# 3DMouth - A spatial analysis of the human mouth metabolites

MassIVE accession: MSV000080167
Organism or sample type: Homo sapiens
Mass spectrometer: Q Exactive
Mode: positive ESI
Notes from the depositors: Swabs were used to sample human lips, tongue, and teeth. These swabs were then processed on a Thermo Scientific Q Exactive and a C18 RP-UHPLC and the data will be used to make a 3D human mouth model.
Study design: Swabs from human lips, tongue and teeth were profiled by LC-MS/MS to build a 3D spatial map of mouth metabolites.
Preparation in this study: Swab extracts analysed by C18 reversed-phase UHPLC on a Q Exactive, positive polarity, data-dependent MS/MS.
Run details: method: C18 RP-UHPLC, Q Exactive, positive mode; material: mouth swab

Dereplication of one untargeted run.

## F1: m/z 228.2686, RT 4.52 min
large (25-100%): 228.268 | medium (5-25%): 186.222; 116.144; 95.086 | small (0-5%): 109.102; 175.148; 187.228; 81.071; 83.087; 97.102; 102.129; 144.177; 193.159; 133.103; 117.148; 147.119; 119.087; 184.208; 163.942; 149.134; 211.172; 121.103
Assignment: The ion is C15H34N+. Class: Organonitrogen compounds. Confidence 0.94.
Peak formulas, by exact mass: 228.268 = precursor | 186.222 = C12H28N+ loss of C3H6 | 116.144 = C7H18N+ | 102.129 = C6H16N+ | 97.102 = C7H13+ | 83.087 = C6H11+

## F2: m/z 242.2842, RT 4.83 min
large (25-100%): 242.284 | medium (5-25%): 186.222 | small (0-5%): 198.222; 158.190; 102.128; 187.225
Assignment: The ion is C16H36N+. Class: Organonitrogen compounds. Confidence 1.00.
Peak formulas, by exact mass: 242.284 = precursor | 198.222 = C13H28N+ loss of C3H8 | 186.222 = C12H28N+ loss of C4H8 | 158.190 = C10H24N+ loss of C6H12 | 102.128 = C6H16N+

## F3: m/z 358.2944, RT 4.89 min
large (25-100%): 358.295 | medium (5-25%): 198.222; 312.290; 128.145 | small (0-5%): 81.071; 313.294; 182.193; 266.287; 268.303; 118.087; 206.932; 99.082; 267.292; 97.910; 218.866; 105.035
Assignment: The ion is C20H40NO4+. Class: Carboxylic acids and derivatives. Confidence 0.94.
Peak formulas, by exact mass: 358.295 = precursor | 312.290 = C19H38NO2+ loss of CH2O2 | 268.303 = C18H38N+ loss of C2H2O4 | 266.287 = C18H36N+ loss of C2H4O4 | 198.222 = C13H28N+ | 128.145 = C8H18N+ | 118.087 = C5H12NO2+ | 99.082 = C6H11O+ | 81.071 = C6H9+

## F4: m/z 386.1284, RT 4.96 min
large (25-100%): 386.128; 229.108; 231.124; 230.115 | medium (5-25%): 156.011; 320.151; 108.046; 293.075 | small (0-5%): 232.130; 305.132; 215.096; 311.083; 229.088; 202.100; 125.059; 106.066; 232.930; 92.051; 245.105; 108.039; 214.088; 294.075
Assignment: Likely formula C18H19N5O3S ([M+H]+, ion C18H20N5O3S+). Class: Benzene and substituted derivatives. Confidence 0.98.
Peak formulas, by exact mass: 386.128 = precursor | 320.151 = C18H18N5O+ loss of H2O2S | 293.075 = C17H13N2OS+ loss of CH7N3O2 | 231.124 = C12H15N4O+ | 229.108 = C12H13N4O+ | 229.088 = C14H13O3+ | 156.011 = C6H6NO2S+ | 108.046 = C6H6NO+
Structure candidates for C18H19N5O3S [M+H]+, most likely first: Nc1ccc(S(=O)(=O)Nc2nc3ccccc3nc2N2CCOCC2)cc1 11% | not listed 89%

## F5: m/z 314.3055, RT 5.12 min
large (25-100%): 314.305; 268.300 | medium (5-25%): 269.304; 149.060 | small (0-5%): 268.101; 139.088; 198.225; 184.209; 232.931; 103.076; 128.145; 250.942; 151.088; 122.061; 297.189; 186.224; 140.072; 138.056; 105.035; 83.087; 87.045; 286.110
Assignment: Likely formula C19H39NO2 ([M+H]+, ion C19H40NO2+). Class: Carboxylic acids and derivatives. Confidence 0.96.
Peak formulas, by exact mass: 314.305 = precursor | 268.300 = C18H38N+ loss of CH2O2 | 103.076 = C5H11O2+
